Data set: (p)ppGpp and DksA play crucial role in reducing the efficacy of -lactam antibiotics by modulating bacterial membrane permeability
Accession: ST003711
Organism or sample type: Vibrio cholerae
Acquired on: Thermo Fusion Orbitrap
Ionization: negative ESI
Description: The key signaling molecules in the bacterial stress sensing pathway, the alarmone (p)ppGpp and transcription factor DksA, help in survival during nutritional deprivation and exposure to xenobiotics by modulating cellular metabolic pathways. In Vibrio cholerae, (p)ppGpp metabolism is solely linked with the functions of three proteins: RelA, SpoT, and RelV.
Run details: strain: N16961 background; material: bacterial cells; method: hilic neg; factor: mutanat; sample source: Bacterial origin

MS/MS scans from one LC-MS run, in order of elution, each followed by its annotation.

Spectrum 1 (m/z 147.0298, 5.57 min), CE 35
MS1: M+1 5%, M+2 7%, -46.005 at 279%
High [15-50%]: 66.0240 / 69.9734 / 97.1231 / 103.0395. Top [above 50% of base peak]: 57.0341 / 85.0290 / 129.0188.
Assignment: Tentative composition C5H7O5-. This ion alone may not settle the call.
Peak formulas, by exact mass: 129.0188 = C5H5O4-; 103.0395 = C4H7O3-; 85.0290 = C4H5O2-; 57.0341 = C3H5O-

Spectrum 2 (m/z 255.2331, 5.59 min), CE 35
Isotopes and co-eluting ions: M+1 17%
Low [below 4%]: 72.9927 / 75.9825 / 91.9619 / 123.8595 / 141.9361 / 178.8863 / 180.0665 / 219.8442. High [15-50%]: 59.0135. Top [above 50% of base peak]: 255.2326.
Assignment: Ion formula C16H31O2-; adduct and structure open.
Peak formulas, by exact mass: 255.2326 = precursor; 59.0135 = C2H3O2-
Possible structures for C16H32O2 [M-H]- (probability): tetradecan-2-yl acetate, CCCCCCCCCCCCC(C)OC(C)=O 0.08; Tetradecyl acetate, CCCCCCCCCCCCCCOC(C)=O 0.06; tetradecan-7-yl acetate, CCCCCCCC(CCCCCC)OC(C)=O 0.04; other 0.82

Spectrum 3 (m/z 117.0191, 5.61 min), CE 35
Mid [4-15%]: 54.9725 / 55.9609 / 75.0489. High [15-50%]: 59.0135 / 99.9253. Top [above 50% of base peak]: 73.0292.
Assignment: Ion formula C4H5O4-; adduct and structure open.
Peak formulas, by exact mass: 73.0292 = C3H5O2-; 59.0135 = C2H3O2-

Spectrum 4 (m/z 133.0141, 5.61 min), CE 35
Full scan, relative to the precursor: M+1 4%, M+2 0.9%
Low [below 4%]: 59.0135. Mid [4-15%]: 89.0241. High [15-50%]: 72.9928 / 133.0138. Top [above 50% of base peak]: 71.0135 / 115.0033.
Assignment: Ion formula C4H5O5-; adduct and structure open. Likely class: Hydroxy acids and derivatives.
Peak formulas, by exact mass: 133.0138 = precursor; 115.0033 = C4H3O4-; 89.0241 = C3H5O3-; 72.9928 = C2HO3-; 71.0135 = C3H3O2-

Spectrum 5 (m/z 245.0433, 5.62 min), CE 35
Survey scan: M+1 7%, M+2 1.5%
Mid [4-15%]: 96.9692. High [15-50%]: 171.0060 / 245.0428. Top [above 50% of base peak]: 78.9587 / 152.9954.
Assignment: Ion formula C6H14O8P-; adduct and structure open.
Peak formulas, by exact mass: 245.0428 = precursor; 171.0060 = C3H8O6P-; 152.9954 = C3H6O5P-; 96.9692 = H2O4P-; 78.9587 = O3P-

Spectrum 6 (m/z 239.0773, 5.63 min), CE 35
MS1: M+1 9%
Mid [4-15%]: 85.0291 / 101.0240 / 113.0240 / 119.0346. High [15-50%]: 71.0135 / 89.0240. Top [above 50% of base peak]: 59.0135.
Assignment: Ion formula C8H15O8-; adduct and structure open.
Peak formulas, by exact mass: 119.0346 = C4H7O4-; 113.0240 = C5H5O3-; 101.0240 = C4H5O3-; 89.0240 = C3H5O3-; 85.0291 = C4H5O2-; 71.0135 = C3H3O2-; 59.0135 = C2H3O2-

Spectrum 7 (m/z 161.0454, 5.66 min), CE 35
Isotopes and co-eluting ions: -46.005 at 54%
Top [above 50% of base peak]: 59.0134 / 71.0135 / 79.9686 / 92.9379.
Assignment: Ion formula C6H9O5-; adduct and structure open.
Peak formulas, by exact mass: 71.0135 = C3H3O2-; 59.0134 = C2H3O2-

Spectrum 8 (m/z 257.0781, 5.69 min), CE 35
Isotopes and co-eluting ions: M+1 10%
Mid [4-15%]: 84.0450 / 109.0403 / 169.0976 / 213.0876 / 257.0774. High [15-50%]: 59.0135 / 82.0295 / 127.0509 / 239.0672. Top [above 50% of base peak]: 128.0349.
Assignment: Ion formula C10H13N2O6-; adduct and structure open. Likely class: Carboxylic acids and derivatives.
Peak formulas, by exact mass: 257.0774 = precursor; 239.0672 = C10H11N2O5-; 213.0876 = C9H13N2O4-; 169.0976 = C8H13N2O2-; 128.0349 = C5H6NO3-; 127.0509 = C5H7N2O2-; 109.0403 = C5H5N2O-; 84.0450 = C4H6NO-; 82.0295 = C4H4NO-; 59.0135 = C2H3O2-

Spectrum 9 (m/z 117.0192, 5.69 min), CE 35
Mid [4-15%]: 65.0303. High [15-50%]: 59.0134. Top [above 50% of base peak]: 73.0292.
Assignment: Ion formula C4H5O4-; adduct and structure open.
Peak formulas, by exact mass: 73.0292 = C3H5O2-; 59.0134 = C2H3O2-

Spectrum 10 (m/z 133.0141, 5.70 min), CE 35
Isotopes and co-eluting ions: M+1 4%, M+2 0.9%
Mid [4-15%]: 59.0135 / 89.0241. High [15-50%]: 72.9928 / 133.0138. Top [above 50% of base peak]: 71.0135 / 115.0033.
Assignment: Ion formula C4H5O5-; adduct and structure open. Likely class: Hydroxy acids and derivatives.
Peak formulas, by exact mass: 133.0138 = precursor; 115.0033 = C4H3O4-; 89.0241 = C3H5O3-; 72.9928 = C2HO3-; 71.0135 = C3H3O2-; 59.0135 = C2H3O2-

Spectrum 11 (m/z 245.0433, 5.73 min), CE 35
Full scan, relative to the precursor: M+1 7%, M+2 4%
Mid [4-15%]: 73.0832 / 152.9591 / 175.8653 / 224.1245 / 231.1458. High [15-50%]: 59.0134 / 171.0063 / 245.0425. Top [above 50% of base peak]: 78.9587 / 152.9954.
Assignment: Ion formula C6H14O8P-; adduct and structure open.
Peak formulas, by exact mass: 245.0425 = precursor; 171.0063 = C3H8O6P-; 152.9954 = C3H6O5P-; 78.9587 = O3P-; 59.0134 = C2H3O2-

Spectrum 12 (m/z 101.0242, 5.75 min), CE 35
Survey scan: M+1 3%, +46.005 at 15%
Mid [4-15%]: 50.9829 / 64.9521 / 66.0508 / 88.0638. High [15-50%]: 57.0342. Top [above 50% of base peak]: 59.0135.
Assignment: Ion formula C4H5O3-; adduct and structure open.
Peak formulas, by exact mass: 59.0135 = C2H3O2-; 57.0342 = C3H5O-

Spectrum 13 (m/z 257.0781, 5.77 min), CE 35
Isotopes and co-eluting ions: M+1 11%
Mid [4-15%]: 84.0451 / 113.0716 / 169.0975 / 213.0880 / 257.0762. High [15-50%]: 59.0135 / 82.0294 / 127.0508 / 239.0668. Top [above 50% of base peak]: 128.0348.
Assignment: Ion formula C10H13N2O6-; adduct and structure open. Likely class: Carboxylic acids and derivatives.
Peak formulas, by exact mass: 257.0762 = precursor; 239.0668 = C10H11N2O5-; 213.0880 = C9H13N2O4-; 169.0975 = C8H13N2O2-; 128.0348 = C5H6NO3-; 127.0508 = C5H7N2O2-; 113.0716 = C5H9N2O-; 84.0451 = C4H6NO-; 82.0294 = C4H4NO-; 59.0135 = C2H3O2-

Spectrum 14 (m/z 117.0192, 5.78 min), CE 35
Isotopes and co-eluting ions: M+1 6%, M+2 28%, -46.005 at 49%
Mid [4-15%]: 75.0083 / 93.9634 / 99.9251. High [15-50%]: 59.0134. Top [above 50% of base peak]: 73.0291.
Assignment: Ion formula C4H5O4-; adduct and structure open.
Peak formulas, by exact mass: 75.0083 = C2H3O3-; 73.0291 = C3H5O2-; 59.0134 = C2H3O2-

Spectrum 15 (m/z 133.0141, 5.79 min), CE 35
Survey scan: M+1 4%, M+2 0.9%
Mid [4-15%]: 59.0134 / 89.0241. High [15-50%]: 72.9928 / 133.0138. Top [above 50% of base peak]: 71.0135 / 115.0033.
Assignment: Ion formula C4H5O5-; adduct and structure open.
Peak formulas, by exact mass: 133.0138 = precursor; 115.0033 = C4H3O4-; 89.0241 = C3H5O3-; 72.9928 = C2HO3-; 71.0135 = C3H3O2-; 59.0134 = C2H3O2-

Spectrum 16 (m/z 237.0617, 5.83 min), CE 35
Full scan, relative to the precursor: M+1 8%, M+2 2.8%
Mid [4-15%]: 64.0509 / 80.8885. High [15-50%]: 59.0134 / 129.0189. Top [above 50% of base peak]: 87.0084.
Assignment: Ion formula C8H13O8-; adduct and structure open.
Peak formulas, by exact mass: 129.0189 = C5H5O4-; 87.0084 = C3H3O3-; 59.0134 = C2H3O2-
Possible structures for C8H14O8 [M-H]- (probability): 3-Deoxy-manno-oct-2-ulosonic acid, O=C(O)C1(O)CC(O)C(O)C(C(O)CO)O1 0.31; O=C(O)C(=O)CC(O)C(O)C(O)C(O)CO 0.25; other 0.44

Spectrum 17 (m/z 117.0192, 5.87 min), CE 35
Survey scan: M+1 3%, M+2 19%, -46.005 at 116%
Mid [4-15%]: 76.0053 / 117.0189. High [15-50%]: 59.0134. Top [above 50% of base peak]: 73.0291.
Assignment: Ion formula C4H5O4-; adduct and structure open.
Peak formulas, by exact mass: 117.0189 = precursor; 73.0291 = C3H5O2-; 59.0134 = C2H3O2-

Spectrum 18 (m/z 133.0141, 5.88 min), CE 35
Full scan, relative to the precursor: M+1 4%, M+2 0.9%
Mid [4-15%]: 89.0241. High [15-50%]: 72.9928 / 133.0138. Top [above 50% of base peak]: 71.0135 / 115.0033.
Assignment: Ion formula C4H5O5-; adduct and structure open. Likely class: Hydroxy acids and derivatives.
Peak formulas, by exact mass: 133.0138 = precursor; 115.0033 = C4H3O4-; 89.0241 = C3H5O3-; 72.9928 = C2HO3-; 71.0135 = C3H3O2-

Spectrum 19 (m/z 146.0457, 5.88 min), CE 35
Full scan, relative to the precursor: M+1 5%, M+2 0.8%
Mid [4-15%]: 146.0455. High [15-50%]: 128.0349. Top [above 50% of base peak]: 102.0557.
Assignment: Ion formula C5H8NO4-; adduct and structure open. Likely class: Carboxylic acids and derivatives.
Peak formulas, by exact mass: 146.0455 = precursor; 128.0349 = C5H6NO3-; 102.0557 = C4H8NO2-

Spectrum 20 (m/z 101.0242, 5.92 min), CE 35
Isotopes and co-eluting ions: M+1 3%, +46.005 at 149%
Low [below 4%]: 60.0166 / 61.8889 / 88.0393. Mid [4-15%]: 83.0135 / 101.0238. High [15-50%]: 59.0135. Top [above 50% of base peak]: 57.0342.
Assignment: Ion formula C4H5O3-; adduct and structure open.
Peak formulas, by exact mass: 101.0238 = precursor; 83.0135 = C4H3O2-; 59.0135 = C2H3O2-; 57.0342 = C3H5O-

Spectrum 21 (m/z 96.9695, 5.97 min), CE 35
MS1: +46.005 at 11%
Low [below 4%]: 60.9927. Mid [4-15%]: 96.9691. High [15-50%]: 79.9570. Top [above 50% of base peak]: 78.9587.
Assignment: Ion formula H2O4P-; adduct and structure open. Possibly formed in the source.
Peak formulas, by exact mass: 96.9691 = precursor; 78.9587 = O3P-

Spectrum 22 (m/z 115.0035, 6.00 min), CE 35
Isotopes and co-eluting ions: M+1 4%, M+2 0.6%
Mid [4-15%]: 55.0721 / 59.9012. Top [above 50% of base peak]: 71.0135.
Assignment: Likely formula C4H4O4 ([M-H]-, ion C4H3O4-).
Peak formulas, by exact mass: 71.0135 = C3H3O2-
Possible structures for C4H4O4 [M-H]- (probability): Fumaric acid, O=C(O)C=CC(=O)O 0.32; 2-oxooxetane-3-carboxylic acid, O=C(O)C1COC1=O 0.07; 3-hydroxy-4-oxobut-2-enoic acid, O=CC(O)=CC(=O)O 0.04; other 0.57

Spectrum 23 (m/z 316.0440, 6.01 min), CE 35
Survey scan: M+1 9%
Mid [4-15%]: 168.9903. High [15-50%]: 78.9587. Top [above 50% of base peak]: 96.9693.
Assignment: Likely formula C8H16NO10P ([M-H]-, ion C8H15NO10P-).
Peak formulas, by exact mass: 168.9903 = C3H6O6P-; 96.9693 = H2O4P-; 78.9587 = O3P-

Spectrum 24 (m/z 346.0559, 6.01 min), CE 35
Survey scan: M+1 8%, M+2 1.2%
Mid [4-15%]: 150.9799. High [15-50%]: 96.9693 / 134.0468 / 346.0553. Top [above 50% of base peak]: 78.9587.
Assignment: Neutral formula C10H14N5O7P ([M-H]-); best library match adenosine 5'-monophosphate, SMILES Nc1ncnc2c1ncn2C1OC(COP(=O)(O)O)C(O)C1O. The isomer 3'-AMP (Nc1ncnc2c1ncn2C1OC(CO)C(OP(=O)(O)O)C1O) fits about as well.
Peak formulas, by exact mass: 346.0553 = precursor; 150.9799 = C3H4O5P-; 134.0468 = C5H4N5-; 96.9693 = H2O4P-; 78.9587 = O3P-

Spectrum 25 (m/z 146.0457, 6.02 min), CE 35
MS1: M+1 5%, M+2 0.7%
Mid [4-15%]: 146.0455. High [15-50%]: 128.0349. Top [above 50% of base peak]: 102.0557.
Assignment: glutamic acid, NC(CCC(=O)O)C(=O)O; C5H9NO4, [M-H]-. No standard was run. Likely class: Carboxylic acids and derivatives.
Peak formulas, by exact mass: 146.0455 = precursor; 128.0349 = C5H6NO3-; 102.0557 = C4H8NO2-
Possible structures for C5H9NO4 [M-H]- (probability): glutamic acid, NC(CCC(=O)O)C(=O)O 0.96; other 0.04

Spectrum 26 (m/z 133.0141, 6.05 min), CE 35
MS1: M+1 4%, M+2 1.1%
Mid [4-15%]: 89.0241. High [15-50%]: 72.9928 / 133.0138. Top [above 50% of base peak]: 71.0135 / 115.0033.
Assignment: Ion formula C4H5O5-; adduct and structure open. Likely class: Hydroxy acids and derivatives.
Peak formulas, by exact mass: 133.0138 = precursor; 115.0033 = C4H3O4-; 89.0241 = C3H5O3-; 72.9928 = C2HO3-; 71.0135 = C3H3O2-

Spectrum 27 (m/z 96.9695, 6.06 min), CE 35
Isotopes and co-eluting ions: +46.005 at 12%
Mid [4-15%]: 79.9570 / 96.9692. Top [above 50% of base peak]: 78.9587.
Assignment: Ion formula H2O4P-; adduct and structure open. Possibly formed in the source.
Peak formulas, by exact mass: 96.9692 = precursor; 78.9587 = O3P-

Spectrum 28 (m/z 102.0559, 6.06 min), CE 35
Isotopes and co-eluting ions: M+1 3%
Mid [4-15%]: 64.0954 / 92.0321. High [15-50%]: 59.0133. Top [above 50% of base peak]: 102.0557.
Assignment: Ion formula C4H8NO2-; adduct and structure open. Possibly formed in the source.
Peak formulas, by exact mass: 102.0557 = precursor; 59.0133 = C2H3O2-

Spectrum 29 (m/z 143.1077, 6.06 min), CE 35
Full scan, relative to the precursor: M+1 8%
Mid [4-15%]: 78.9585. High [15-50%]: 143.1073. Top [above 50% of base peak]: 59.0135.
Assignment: Likely formula C8H16O2 ([M-H]-, ion C8H15O2-).
Peak formulas, by exact mass: 143.1073 = precursor; 59.0135 = C2H3O2-
Possible structures for C8H16O2 [M-H]- (probability): Hexyl acetate, CCCCCCOC(C)=O 0.25; other 0.75

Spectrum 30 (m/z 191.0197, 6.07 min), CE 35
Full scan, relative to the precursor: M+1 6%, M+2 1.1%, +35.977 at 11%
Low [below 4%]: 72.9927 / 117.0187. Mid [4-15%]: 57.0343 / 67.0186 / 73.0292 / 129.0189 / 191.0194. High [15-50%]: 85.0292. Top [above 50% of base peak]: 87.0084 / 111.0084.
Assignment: Neutral formula C6H8O7 ([M-H]-); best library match Citric acid, SMILES O=C(O)CC(O)(CC(=O)O)C(=O)O. Stereochemistry is not determined.
Peak formulas, by exact mass: 191.0194 = precursor; 129.0189 = C5H5O4-; 111.0084 = C5H3O3-; 87.0084 = C3H3O3-; 85.0292 = C4H5O2-; 67.0186 = C4H3O-; 57.0343 = C3H5O-

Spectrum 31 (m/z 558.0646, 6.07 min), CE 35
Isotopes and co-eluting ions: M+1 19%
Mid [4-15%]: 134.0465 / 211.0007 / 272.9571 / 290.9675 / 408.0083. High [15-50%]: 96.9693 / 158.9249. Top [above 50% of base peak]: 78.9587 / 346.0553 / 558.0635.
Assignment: C15H23N5O14P2, seen as [M-H]-. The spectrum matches Adenosine 5'-diphosphoribose, Nc1ncnc2c1ncn2C1OC(COP(=O)(O)OP(=O)(O)OCC2OC(O)C(O)C2O)C(O)C1O (MSI level 2). The isomer Nc1ncnc2c1ncn2C1OC(COP(=O)(O)OP(=O)(O)OCC(O)C(O)C(O)C=O)C(O)C1O fits about as well. Compound class: Nucleosides, nucleotides, and analogues / Purine nucleotides.
Peak formulas, by exact mass: 558.0635 = precursor; 211.0007 = C5H8O7P-; 134.0465 = C5H4N5-; 96.9693 = H2O4P-; 78.9587 = O3P-

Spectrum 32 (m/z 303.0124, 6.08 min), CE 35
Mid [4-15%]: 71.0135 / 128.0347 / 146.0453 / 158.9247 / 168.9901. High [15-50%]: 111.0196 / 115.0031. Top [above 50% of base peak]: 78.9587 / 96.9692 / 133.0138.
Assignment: Ion formula C7H12O11P-; adduct and structure open.
Peak formulas, by exact mass: 168.9901 = C3H6O6P-; 133.0138 = C4H5O5-; 115.0031 = C4H3O4-; 96.9692 = H2O4P-; 78.9587 = O3P-; 71.0135 = C3H3O2-

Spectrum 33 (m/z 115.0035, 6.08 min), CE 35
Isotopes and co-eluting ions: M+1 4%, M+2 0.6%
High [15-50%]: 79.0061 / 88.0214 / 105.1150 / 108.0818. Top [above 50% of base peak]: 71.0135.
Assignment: Likely formula C4H4O4 ([M-H]-, ion C4H3O4-).
Peak formulas, by exact mass: 71.0135 = C3H3O2-
Possible structures for C4H4O4 [M-H]- (probability): Fumaric acid, O=C(O)C=CC(=O)O 0.32; 2-methyl-3-oxooxirane-2-carboxylic acid, CC1(C(=O)O)OC1=O 0.03; 3-hydroxy-4-oxobut-2-enoic acid, O=CC(O)=CC(=O)O 0.03; other 0.62

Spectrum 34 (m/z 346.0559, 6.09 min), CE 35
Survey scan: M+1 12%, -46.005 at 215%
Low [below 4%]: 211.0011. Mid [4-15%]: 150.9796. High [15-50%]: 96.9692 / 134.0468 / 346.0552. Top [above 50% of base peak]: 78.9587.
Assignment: C10H14N5O7P, seen as [M-H]-. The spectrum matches adenosine 5'-monophosphate, Nc1ncnc2c1ncn2C1OC(COP(=O)(O)O)C(O)C1O (MSI level 2). Ambiguous: 3'-AMP (Nc1ncnc2c1ncn2C1OC(CO)C(OP(=O)(O)O)C1O) fits too. Compound class: Nucleosides, nucleotides, and analogues / Purine nucleotides. May be an in-source fragment of 31.
Peak formulas, by exact mass: 346.0552 = precursor; 150.9796 = C3H4O5P-; 134.0468 = C5H4N5-; 96.9692 = H2O4P-; 78.9587 = O3P-

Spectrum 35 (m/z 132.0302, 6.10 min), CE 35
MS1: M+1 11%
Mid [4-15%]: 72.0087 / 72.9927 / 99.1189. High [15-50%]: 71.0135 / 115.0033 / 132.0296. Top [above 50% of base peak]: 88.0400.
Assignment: Aspartic acid, NC(CC(=O)O)C(=O)O; C4H7NO4, [M-H]-. No standard was run.
Peak formulas, by exact mass: 132.0296 = precursor; 115.0033 = C4H3O4-; 88.0400 = C3H6NO2-; 72.9927 = C2HO3-; 72.0087 = C2H2NO2-; 71.0135 = C3H3O2-
Possible structures for C4H7NO4 [M-H]- (probability): Aspartic acid, NC(CC(=O)O)C(=O)O 0.96; other 0.04

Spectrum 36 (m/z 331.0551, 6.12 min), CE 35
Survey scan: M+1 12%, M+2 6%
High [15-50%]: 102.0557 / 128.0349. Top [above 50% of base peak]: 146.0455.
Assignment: Tentative composition C8H16N2O10P-. This ion alone may not settle the call.
Peak formulas, by exact mass: 146.0455 = C5H8NO4-; 128.0349 = C5H6NO3-; 102.0557 = C4H8NO2-

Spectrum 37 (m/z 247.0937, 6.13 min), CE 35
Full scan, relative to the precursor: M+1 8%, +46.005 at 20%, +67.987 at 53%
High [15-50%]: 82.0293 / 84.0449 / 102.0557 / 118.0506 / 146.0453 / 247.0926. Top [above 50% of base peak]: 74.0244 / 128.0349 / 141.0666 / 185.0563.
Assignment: Likely formula C9H16N2O6 ([M-H]-, ion C9H15N2O6-).
Peak formulas, by exact mass: 247.0926 = precursor; 185.0563 = C7H9N2O4-; 146.0453 = C5H8NO4-; 141.0666 = C6H9N2O2-; 128.0349 = C5H6NO3-; 118.0506 = C4H8NO3-; 102.0557 = C4H8NO2-; 84.0449 = C4H6NO-; 82.0293 = C4H4NO-; 74.0244 = C2H4NO2-
Possible structures for C9H16N2O6 [M-H]- (probability): Thr-Glu, CC(O)C(N)C(=O)NC(CCC(=O)O)C(=O)O 0.18; Glu-Thr, CC(O)C(NC(=O)C(N)CCC(=O)O)C(=O)O 0.12; other 0.70

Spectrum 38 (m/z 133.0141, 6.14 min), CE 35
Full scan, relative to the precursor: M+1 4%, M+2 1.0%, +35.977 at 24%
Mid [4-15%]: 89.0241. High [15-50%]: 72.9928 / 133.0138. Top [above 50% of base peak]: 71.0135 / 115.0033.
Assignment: Ion formula C4H5O5-; adduct and structure open. Likely class: Hydroxy acids and derivatives.
Peak formulas, by exact mass: 133.0138 = precursor; 115.0033 = C4H3O4-; 89.0241 = C3H5O3-; 72.9928 = C2HO3-; 71.0135 = C3H3O2-
